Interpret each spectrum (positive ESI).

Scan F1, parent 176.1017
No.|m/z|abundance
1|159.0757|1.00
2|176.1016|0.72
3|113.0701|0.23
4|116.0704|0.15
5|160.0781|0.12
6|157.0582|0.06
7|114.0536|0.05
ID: [M+H]+ of C6H13N3O3. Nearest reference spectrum Citrulline, O=C(O)C(N)CCCNC(N)=O; the fit is partial, so an isomer is as likely. tR 0.3 min.
Annotated peaks: 176.1016 precursor | 159.0757 C6H11N2O3+ (loss of NH3) | 116.0704 C5H10NO2+ (loss of CH4N2O) | 114.0536 C5H8NO2+ (loss of CH6N2O) | 113.0701 C5H9N2O+ (loss of CH5NO2)

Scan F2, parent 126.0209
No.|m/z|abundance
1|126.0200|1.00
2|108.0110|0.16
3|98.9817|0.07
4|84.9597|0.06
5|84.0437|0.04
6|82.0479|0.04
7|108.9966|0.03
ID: Unknown. tR 0.3 min.

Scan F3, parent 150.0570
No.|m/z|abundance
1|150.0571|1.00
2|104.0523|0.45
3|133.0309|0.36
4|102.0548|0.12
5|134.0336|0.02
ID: [M+H]+ of C5H11NO2S: Methionine, CSCCC(N)C(=O)O. Confidence 0.91. tR 0.3 min.
Possible structures for C5H11NO2S [M+H]+ (probability): Methionine, CSCCC(N)C(=O)O (91%) | something else (9%)
Annotated peaks: 150.0571 precursor | 133.0309 C5H9O2S+ (loss of NH3) | 104.0523 C4H10NS+ (loss of CH2O2) | 102.0548 C4H8NO2+ (loss of CH4S)

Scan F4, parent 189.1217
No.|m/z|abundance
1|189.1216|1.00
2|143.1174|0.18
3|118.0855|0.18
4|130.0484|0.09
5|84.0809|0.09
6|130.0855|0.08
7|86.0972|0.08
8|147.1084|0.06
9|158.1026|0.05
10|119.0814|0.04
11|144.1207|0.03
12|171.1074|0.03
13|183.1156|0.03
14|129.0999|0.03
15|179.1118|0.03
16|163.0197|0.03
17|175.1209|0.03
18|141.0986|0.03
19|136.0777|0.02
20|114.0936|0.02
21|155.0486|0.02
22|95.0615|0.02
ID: Likely formula C8H16N2O3 ([M+H]+, ion C8H17N2O3+). Confidence 0.93. tR 0.4 min.
Possible structures for C8H16N2O3 [M+H]+ (probability): Ala-Val, CC(N)C(=O)NC(C(=O)O)C(C)C (13%) | 2-(3-aminopropanoylamino)-3-methylbutanoic acid, CC(C)C(NC(=O)CCN)C(=O)O (11%) | N-alpha-acetyllysine, CC(=O)NC(CCCCN)C(=O)O (3%) | something else (73%)
Annotated peaks: 189.1216 precursor | 143.1174 C7H15N2O+ (loss of CH2O2) | 130.0855 C6H12NO2+ (loss of C2H5NO) | 130.0484 C5H8NO3+ (loss of C3H9N) | 129.0999 C6H13N2O+ (loss of C2H4O2) | 119.0814 C4H11N2O2+ (loss of C4H6O) | 118.0855 C5H12NO2+ (loss of C3H5NO) | 95.0615 C5H7N2+ (loss of C3H10O3) | 86.0972 C5H12N+ | 84.0809 C5H10N+

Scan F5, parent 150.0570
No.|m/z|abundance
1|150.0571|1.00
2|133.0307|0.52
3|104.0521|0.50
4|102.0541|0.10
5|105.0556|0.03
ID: [M+H]+ of C5H11NO2S: Methionine, CSCCC(N)C(=O)O. Confidence 0.91. tR 0.4 min.
Possible structures for C5H11NO2S [M+H]+ (probability): Methionine, CSCCC(N)C(=O)O (91%) | something else (9%)
Annotated peaks: 150.0571 precursor | 133.0307 C5H9O2S+ (loss of NH3) | 104.0521 C4H10NS+ (loss of CH2O2) | 102.0541 C4H8NO2+ (loss of CH4S)

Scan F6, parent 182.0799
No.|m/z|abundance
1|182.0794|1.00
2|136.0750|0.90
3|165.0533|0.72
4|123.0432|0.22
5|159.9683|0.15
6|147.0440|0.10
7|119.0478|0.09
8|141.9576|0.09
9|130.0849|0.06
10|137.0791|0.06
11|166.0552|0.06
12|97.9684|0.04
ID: Formula C9H11NO3, ion [M+H]+. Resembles Tyrosine (c1cc(CC(N)C(=O)O)ccc1O) but not peak for peak; possibly an isomer. tR 0.4 min.
Annotated peaks: 182.0794 precursor | 165.0533 C9H9O3+ (loss of NH3) | 147.0440 C9H7O2+ (loss of H2O + NH3) | 136.0750 C8H10NO+ (loss of CH2O2) | 123.0432 C7H7O2+ (loss of C2H5NO) | 119.0478 C8H7O+ (loss of CH5NO2)

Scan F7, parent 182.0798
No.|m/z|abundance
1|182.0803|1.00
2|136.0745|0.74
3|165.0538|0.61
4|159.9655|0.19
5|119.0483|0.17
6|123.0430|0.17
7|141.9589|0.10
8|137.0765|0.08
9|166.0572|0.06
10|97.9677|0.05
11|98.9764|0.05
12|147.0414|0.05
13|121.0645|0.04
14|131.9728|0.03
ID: [M+H]+ of C9H11NO3: Tyrosine, NC(Cc1ccc(O)cc1)C(=O)O. Likely class: Carboxylic acids and derivatives. Confidence 0.91. tR 0.4 min.
Possible structures for C9H11NO3 [M+H]+ (probability): Tyrosine, NC(Cc1ccc(O)cc1)C(=O)O (91%) | something else (9%)
Annotated peaks: 182.0803 precursor | 165.0538 C9H9O3+ (loss of NH3) | 147.0414 C9H7O2+ (loss of H2O + NH3) | 136.0745 C8H10NO+ tyrosine immonium | 123.0430 C7H7O2+ (loss of C2H5NO) | 121.0645 C8H9O+ (loss of CH3NO2) | 119.0483 C8H7O+ (loss of CH5NO2)

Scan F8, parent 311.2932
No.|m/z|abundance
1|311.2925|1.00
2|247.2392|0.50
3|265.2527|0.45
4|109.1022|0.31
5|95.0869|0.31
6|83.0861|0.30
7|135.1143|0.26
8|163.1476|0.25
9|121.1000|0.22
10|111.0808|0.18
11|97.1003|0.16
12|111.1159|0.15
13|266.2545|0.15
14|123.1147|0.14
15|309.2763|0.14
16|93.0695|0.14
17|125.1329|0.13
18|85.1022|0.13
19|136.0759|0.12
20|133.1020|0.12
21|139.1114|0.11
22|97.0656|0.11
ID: Level 3: C20H38O2 | [M+H]+ | FA 18:1 ethyl ester or isomer. Double-bond position and branching are not determined. tR 0.4 min.
Annotated peaks: 311.2925 precursor | 265.2527 C18H33O+ (loss of C2H6O) | 247.2392 C18H31+ (loss of C2H8O2) | 163.1476 C12H19+ | 139.1114 C9H15O+ | 135.1143 C10H15+ | 125.1329 C9H17+ | 123.1147 C9H15+ | 121.1000 C9H13+ | 111.1159 C8H15+ | 111.0808 C7H11O+ | 109.1022 C8H13+ | 97.1003 C7H13+ | 97.0656 C6H9O+ | 93.0695 C7H9+ | 85.1022 C6H13+ | 83.0861 C6H11+

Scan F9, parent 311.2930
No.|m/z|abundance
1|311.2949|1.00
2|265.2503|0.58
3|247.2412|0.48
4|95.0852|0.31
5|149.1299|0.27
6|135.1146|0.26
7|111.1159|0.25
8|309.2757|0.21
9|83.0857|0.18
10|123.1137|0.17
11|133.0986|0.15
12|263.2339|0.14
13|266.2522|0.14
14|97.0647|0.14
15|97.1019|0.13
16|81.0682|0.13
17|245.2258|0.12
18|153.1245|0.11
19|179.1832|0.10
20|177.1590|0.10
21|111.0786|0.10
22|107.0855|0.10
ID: The ion is C20H39O2+. Possibly formed in the source. Confidence 0.99. tR 0.4 min.
Annotated peaks: 311.2949 precursor | 265.2503 C18H33O+ (loss of C2H6O) | 263.2339 C18H31O+ (loss of C2H8O) | 247.2412 C18H31+ (loss of C2H8O2) | 245.2258 C18H29+ (loss of C2H10O2) | 149.1299 C11H17+ | 135.1146 C10H15+ | 133.0986 C10H13+ | 111.1159 C8H15+ | 111.0786 C7H11O+ | 107.0855 C8H11+ | 97.1019 C7H13+ | 97.0647 C6H9O+ | 95.0852 C7H11+ | 83.0857 C6H11+ | 81.0682 C6H9+

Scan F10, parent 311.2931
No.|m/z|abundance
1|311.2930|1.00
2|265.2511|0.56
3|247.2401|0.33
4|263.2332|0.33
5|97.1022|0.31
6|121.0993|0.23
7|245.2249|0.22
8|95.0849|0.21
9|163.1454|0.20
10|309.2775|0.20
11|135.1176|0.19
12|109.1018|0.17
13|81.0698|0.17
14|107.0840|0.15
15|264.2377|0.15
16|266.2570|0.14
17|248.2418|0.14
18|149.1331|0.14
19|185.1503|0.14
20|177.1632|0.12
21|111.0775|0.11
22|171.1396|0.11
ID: The ion is C20H39O2+. Possibly formed in the source. Confidence 1.00. tR 0.4 min.
Annotated peaks: 311.2930 precursor | 265.2511 C18H33O+ (loss of C2H6O) | 263.2332 C18H31O+ (loss of C2H8O) | 247.2401 C18H31+ (loss of C2H8O2) | 245.2249 C18H29+ (loss of C2H10O2) | 163.1454 C12H19+ | 149.1331 C11H17+ | 135.1176 C10H15+ | 121.0993 C9H13+ | 109.1018 C8H13+ | 107.0840 C8H11+ | 97.1022 C7H13+ | 95.0849 C7H11+ | 81.0698 C6H9+

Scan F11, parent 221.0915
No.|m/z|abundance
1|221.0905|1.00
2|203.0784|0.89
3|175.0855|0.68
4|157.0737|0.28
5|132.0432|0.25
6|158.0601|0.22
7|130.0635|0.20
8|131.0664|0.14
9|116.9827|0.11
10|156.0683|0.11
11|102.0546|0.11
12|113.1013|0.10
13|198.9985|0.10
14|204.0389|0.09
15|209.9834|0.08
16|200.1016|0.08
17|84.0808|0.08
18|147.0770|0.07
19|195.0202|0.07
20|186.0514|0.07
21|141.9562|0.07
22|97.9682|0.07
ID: Likely formula C11H12N2O3 ([M+H]+, ion C11H13N2O3+). Confidence 0.80. tR 0.7 min.
Annotated peaks: 221.0905 precursor | 203.0784 C11H11N2O2+ (loss of H2O) | 175.0855 C10H11N2O+ (loss of CH2O2) | 158.0601 C10H8NO+ (loss of CH5NO2) | 157.0737 C10H9N2+ (loss of CH2O2 + H2O) | 132.0432 C8H6NO+ (loss of C3H7NO2) | 130.0635 C9H8N+ (loss of C2H5NO3) | 102.0546 C4H8NO2+ | 84.0808 C5H10N+

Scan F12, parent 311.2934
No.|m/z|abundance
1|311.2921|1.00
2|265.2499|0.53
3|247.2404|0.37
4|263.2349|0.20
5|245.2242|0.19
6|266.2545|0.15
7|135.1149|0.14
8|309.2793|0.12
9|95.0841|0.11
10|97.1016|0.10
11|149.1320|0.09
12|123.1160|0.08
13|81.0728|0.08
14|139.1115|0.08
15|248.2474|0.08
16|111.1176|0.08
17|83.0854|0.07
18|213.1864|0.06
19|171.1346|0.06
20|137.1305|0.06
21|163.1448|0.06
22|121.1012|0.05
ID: The ion is C20H39O2+. Possibly formed in the source. Confidence 1.00. tR 1.0 min.
Annotated peaks: 311.2921 precursor | 265.2499 C18H33O+ (loss of C2H6O) | 263.2349 C18H31O+ (loss of C2H8O) | 247.2404 C18H31+ (loss of C2H8O2) | 245.2242 C18H29+ (loss of C2H10O2) | 149.1320 C11H17+ | 139.1115 C9H15O+ | 137.1305 C10H17+ | 135.1149 C10H15+ | 123.1160 C9H15+ | 121.1012 C9H13+ | 111.1176 C8H15+ | 97.1016 C7H13+ | 95.0841 C7H11+ | 83.0854 C6H11+

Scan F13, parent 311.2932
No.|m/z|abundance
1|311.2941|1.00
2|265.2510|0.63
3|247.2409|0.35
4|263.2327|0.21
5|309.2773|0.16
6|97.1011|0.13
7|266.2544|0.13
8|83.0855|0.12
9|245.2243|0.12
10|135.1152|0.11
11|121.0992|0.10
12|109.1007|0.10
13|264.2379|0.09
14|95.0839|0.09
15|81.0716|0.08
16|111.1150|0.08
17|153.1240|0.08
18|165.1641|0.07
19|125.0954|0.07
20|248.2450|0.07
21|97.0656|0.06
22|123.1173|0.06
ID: The ion is C20H39O2+. Possibly formed in the source. Confidence 1.00. tR 1.0 min.
Annotated peaks: 311.2941 precursor | 265.2510 C18H33O+ (loss of C2H6O) | 263.2327 C18H31O+ (loss of C2H8O) | 247.2409 C18H31+ (loss of C2H8O2) | 245.2243 C18H29+ (loss of C2H10O2) | 165.1641 C12H21+ | 135.1152 C10H15+ | 125.0954 C8H13O+ | 123.1173 C9H15+ | 121.0992 C9H13+ | 111.1150 C8H15+ | 109.1007 C8H13+ | 97.1011 C7H13+ | 97.0656 C6H9O+ | 95.0839 C7H11+ | 83.0855 C6H11+

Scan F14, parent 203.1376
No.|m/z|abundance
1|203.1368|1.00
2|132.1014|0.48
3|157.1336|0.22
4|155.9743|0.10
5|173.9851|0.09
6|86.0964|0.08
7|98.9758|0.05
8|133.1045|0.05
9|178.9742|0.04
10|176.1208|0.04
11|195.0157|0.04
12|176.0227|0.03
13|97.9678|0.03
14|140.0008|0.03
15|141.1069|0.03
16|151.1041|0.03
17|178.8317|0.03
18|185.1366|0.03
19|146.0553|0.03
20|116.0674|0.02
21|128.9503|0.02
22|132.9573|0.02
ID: Likely formula C9H18N2O3 ([M+H]+, ion C9H19N2O3+). Confidence 0.94. tR 1.2 min.
Possible structures for C9H18N2O3 [M+H]+ (probability): Ala-Leu, CC(C)CC(NC(=O)C(C)N)C(=O)O (35%) | Ala-Ile, CCC(C)C(NC(=O)C(C)N)C(=O)O (32%) | something else (33%)
Annotated peaks: 203.1368 precursor | 157.1336 C8H17N2O+ (loss of CH2O2) | 132.1014 C6H14NO2+ (loss of C3H5NO) | 86.0964 C5H12N+

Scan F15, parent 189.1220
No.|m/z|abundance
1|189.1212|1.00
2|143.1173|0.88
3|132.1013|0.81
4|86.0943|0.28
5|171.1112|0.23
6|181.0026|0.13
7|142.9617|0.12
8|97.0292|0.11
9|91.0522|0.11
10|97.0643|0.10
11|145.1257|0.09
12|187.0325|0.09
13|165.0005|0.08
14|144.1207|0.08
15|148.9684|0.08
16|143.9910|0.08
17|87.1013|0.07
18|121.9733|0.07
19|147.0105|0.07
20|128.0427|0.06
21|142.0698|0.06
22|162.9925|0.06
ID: Likely formula C8H16N2O3 ([M+H]+, ion C8H17N2O3+). Likely class: Carboxylic acids and derivatives. Confidence 0.94. tR 1.4 min.
Possible structures for C8H16N2O3 [M+H]+ (probability): Gly-Ile, CCC(C)C(NC(=O)CN)C(=O)O (17%) | something else (83%)
Annotated peaks: 189.1212 precursor | 171.1112 C8H15N2O2+ (loss of H2O) | 143.1173 C7H15N2O+ (loss of CH2O2) | 132.1013 C6H14NO2+ (loss of C2H3NO) | 97.0643 C6H9O+ (loss of C2H8N2O2) | 97.0292 C5H5O2+ (loss of C3H12N2O) | 91.0522 C7H7+ (loss of CH10N2O3) | 86.0943 C5H12N+

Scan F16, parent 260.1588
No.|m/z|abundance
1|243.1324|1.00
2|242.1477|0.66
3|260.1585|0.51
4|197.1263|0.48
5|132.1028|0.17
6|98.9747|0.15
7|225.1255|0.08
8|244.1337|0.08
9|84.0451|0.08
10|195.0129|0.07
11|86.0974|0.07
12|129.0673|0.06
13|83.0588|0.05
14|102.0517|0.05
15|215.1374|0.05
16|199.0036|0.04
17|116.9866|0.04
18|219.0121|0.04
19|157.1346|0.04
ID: Likely formula C11H21N3O4 ([M+H]+, ion C11H22N3O4+). Confidence 0.96. tR 1.4 min.
Annotated peaks: 260.1585 precursor | 243.1324 C11H19N2O4+ (loss of NH3) | 242.1477 C11H20N3O3+ (loss of H2O) | 215.1374 C10H19N2O3+ (loss of CH3NO) | 197.1263 C10H17N2O2+ (loss of CH5NO2) | 132.1028 C6H14NO2+ | 86.0974 C5H12N+ | 84.0451 C4H6NO+ | 83.0588 C4H7N2+

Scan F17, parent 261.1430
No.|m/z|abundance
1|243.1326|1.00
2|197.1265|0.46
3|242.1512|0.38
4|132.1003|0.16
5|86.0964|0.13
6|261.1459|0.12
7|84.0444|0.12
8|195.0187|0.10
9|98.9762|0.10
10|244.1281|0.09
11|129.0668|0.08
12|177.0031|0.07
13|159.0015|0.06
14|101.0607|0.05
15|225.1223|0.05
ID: Likely formula C11H20N2O5 ([M+H]+, ion C11H21N2O5+). Confidence 0.94. tR 1.5 min.
Possible structures for C11H20N2O5 [M+H]+ (probability): Glu-Leu, CC(C)CC(NC(=O)C(N)CCC(=O)O)C(=O)O (17%) | glutamylisoleucine, CCC(C)C(NC(=O)C(N)CCC(=O)O)C(=O)O (14%) | gamma-Glutamylleucine, CC(C)CC(NC(=O)CCC(N)C(=O)O)C(=O)O (5%) | something else (64%)
Annotated peaks: 261.1459 precursor | 243.1326 C11H19N2O4+ (loss of H2O) | 225.1223 C11H17N2O3+ (loss of 2 H2O) | 197.1265 C10H17N2O2+ (loss of CH2O2 + H2O) | 132.1003 C6H14NO2+ | 129.0668 C5H9N2O2+ | 101.0607 C5H9O2+ | 86.0964 C5H12N+ | 84.0444 C4H6NO+

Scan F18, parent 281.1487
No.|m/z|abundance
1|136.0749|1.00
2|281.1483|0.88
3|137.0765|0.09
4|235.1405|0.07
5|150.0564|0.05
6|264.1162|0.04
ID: Likely formula C14H20N2O4 ([M+H]+, ion C14H21N2O4+). Confidence 0.93. tR 1.7 min.
Annotated peaks: 281.1483 precursor | 235.1405 C13H19N2O2+ (loss of CH2O2) | 136.0749 C8H10NO+

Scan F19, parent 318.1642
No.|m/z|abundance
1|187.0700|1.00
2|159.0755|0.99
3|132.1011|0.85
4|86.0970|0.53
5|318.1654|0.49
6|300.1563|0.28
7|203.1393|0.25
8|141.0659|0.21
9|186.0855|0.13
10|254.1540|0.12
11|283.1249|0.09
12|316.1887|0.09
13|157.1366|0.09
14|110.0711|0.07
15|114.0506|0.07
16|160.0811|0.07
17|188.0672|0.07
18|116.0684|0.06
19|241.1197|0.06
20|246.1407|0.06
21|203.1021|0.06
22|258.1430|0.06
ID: Likely formula C13H23N3O6 ([M+H]+, ion C13H24N3O6+). Confidence 0.95. tR 1.8 min.
Possible structures for C13H23N3O6 [M+H]+ (probability): Asp-Ala-Leu, CC(C)CC(NC(=O)C(C)NC(=O)C(N)CC(=O)O)C(=O)O (17%) | Asp-Ala-Ile, CCC(C)C(NC(=O)C(C)NC(=O)C(N)CC(=O)O)C(=O)O (11%) | something else (72%)
Annotated peaks: 318.1654 precursor | 300.1563 C13H22N3O5+ (loss of H2O) | 283.1249 C13H19N2O5+ (loss of H2O + NH3) | 258.1430 C11H20N3O4+ (loss of C2H4O2) | 246.1407 C10H20N3O4+ (loss of C3H4O2) | 203.1393 C9H19N2O3+ | 203.1021 C8H15N2O4+ | 187.0700 C7H11N2O4+ | 186.0855 C7H12N3O3+ | 159.0755 C6H11N2O3+ | 141.0659 C6H9N2O2+ | 132.1011 C6H14NO2+ | 116.0684 C5H10NO2+ | 110.0711 C5H8N3+ | 86.0970 C5H12N+

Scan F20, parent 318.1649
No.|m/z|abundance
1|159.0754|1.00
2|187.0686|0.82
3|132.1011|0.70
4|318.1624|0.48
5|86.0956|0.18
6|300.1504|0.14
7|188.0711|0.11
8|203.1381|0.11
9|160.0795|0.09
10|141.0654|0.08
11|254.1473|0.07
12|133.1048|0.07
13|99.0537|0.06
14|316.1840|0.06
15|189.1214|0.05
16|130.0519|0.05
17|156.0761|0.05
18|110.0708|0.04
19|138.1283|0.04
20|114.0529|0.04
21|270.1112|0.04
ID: Likely formula C13H23N3O6 ([M+H]+, ion C13H24N3O6+). Likely class: Polypeptides. Confidence 0.95. tR 1.8 min.
Possible structures for C13H23N3O6 [M+H]+ (probability): Asp-Ala-Leu, CC(C)CC(NC(=O)C(C)NC(=O)C(N)CC(=O)O)C(=O)O (17%) | Asp-Ala-Ile, CCC(C)C(NC(=O)C(C)NC(=O)C(N)CC(=O)O)C(=O)O (11%) | something else (72%)
Annotated peaks: 318.1624 precursor | 300.1504 C13H22N3O5+ (loss of H2O) | 254.1473 C12H20N3O3+ (loss of CH2O2 + H2O) | 203.1381 C9H19N2O3+ | 189.1214 C8H17N2O3+ | 187.0686 C7H11N2O4+ | 159.0754 C6H11N2O3+ | 156.0761 C6H10N3O2+ | 141.0654 C6H9N2O2+ | 138.1283 C9H16N+ | 132.1011 C6H14NO2+ | 114.0529 C5H8NO2+ | 110.0708 C5H8N3+ | 99.0537 C4H7N2O+ | 86.0956 C5H12N+

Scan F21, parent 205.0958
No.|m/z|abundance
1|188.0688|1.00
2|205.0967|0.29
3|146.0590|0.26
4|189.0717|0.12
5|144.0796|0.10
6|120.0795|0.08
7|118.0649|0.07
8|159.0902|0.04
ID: [M+H]+, C11H12N2O2, NC(Cc1c[nH]c2ccccc12)C(=O)O, Tryptophan [level 2] Alternative with the same formula: O=C(O)CNCc1c[nH]c2ccccc12. tR 1.8 min.
Annotated peaks: 205.0967 precursor | 188.0688 C11H10NO2+ (loss of NH3) | 159.0902 C10H11N2+ (loss of CH2O2) | 146.0590 C9H8NO+ (loss of C2H5NO) | 144.0796 C10H10N+ (loss of CH3NO2) | 118.0649 C8H8N+ (loss of C3H5NO2)

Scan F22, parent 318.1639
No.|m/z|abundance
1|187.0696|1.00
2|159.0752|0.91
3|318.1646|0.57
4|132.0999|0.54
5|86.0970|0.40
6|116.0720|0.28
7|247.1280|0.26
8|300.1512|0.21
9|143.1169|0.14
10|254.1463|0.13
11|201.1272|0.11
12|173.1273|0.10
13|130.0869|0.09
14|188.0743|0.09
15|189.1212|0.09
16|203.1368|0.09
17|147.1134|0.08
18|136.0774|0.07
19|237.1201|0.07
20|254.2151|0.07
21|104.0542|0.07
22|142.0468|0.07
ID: Likely formula C13H23N3O6 ([M+H]+, ion C13H24N3O6+). Confidence 0.94. tR 1.8 min.
Annotated peaks: 318.1646 precursor | 300.1512 C13H22N3O5+ (loss of H2O) | 247.1280 C10H19N2O5+ (loss of C3H5NO) | 237.1201 C12H17N2O3+ (loss of CH7NO3) | 203.1368 C9H19N2O3+ | 189.1212 C8H17N2O3+ | 187.0696 C7H11N2O4+ | 173.1273 C8H17N2O2+ | 159.0752 C6H11N2O3+ | 147.1134 C6H15N2O2+ | 143.1169 C7H15N2O+ | 132.0999 C6H14NO2+ | 130.0869 C6H12NO2+ | 86.0970 C5H12N+

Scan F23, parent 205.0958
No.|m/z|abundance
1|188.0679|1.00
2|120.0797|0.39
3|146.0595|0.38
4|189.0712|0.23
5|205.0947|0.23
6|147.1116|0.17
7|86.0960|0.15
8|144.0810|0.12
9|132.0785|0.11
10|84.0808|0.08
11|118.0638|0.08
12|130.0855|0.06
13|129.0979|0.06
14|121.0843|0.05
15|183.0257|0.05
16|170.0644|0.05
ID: The ion is C11H13N2O2+. Confidence 1.00. tR 1.9 min.
Annotated peaks: 205.0947 precursor | 188.0679 C11H10NO2+ (loss of NH3) | 146.0595 C9H8NO+ (loss of C2H5NO) | 144.0810 C10H10N+ (loss of CH3NO2) | 132.0785 C9H10N+ (loss of C2H3NO2) | 120.0797 C8H10N+ (loss of C3H3NO2) | 118.0638 C8H8N+ (loss of C3H5NO2) | 84.0808 C5H10N+

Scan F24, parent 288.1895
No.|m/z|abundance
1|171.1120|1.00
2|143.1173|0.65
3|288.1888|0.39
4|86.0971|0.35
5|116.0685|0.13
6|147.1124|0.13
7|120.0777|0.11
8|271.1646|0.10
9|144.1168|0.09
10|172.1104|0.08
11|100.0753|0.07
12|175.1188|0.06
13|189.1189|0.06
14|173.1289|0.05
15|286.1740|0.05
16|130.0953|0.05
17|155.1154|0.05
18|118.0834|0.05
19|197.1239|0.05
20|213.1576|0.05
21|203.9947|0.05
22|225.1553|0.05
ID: Likely formula C13H25N3O4 ([M+H]+, ion C13H26N3O4+). Confidence 0.90. tR 1.9 min.
Possible structures for C13H25N3O4 [M+H]+ (probability): Gly-Leu-Val, CC(C)CC(NC(=O)CN)C(=O)NC(C(=O)O)C(C)C (6%) | Gly-Ile-Val, CCC(C)C(NC(=O)CN)C(=O)NC(C(=O)O)C(C)C (4%) | something else (90%)
Annotated peaks: 288.1888 precursor | 271.1646 C13H23N2O4+ (loss of NH3) | 213.1576 C11H21N2O2+ (loss of C2H5NO2) | 173.1289 C8H17N2O2+ | 172.1104 C12H14N+ | 171.1120 C8H15N2O2+ | 155.1154 C8H15N2O+ | 147.1124 C6H15N2O2+ | 143.1173 C7H15N2O+ | 130.0953 C5H12N3O+ | 116.0685 C5H10NO2+ | 100.0753 C5H10NO+ | 86.0971 C5H12N+

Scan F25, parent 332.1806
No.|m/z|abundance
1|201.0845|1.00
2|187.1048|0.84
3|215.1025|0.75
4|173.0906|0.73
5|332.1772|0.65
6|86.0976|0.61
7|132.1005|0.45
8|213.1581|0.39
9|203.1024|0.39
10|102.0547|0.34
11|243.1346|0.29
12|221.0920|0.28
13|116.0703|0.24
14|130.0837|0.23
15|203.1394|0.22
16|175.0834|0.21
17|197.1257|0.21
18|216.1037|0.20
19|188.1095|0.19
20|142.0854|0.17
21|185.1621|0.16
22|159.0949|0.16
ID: Likely formula C14H25N3O6 ([M+H]+, ion C14H26N3O6+). Confidence 0.96. tR 1.9 min.
Annotated peaks: 332.1772 precursor | 221.0920 C11H13N2O3+ | 215.1025 C9H15N2O4+ | 213.1581 C11H21N2O2+ | 203.1394 C9H19N2O3+ | 203.1024 C8H15N2O4+ | 201.0845 C8H13N2O4+ | 197.1257 C10H17N2O2+ | 187.1048 C8H15N2O3+ | 185.1621 C10H21N2O+ | 173.0906 C7H13N2O3+ | 142.0854 C7H12NO2+ | 132.1005 C6H14NO2+ | 130.0837 C6H12NO2+ | 116.0703 C5H10NO2+ | 102.0547 C4H8NO2+ | 86.0976 C5H12N+

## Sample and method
Organism: Mus musculus
Instrument: maXis
Preparation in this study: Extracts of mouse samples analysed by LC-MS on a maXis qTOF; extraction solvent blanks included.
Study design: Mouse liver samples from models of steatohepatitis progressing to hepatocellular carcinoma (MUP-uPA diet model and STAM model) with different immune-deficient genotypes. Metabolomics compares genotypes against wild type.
Model: MUP-uPA
Genotype: wild type
Project: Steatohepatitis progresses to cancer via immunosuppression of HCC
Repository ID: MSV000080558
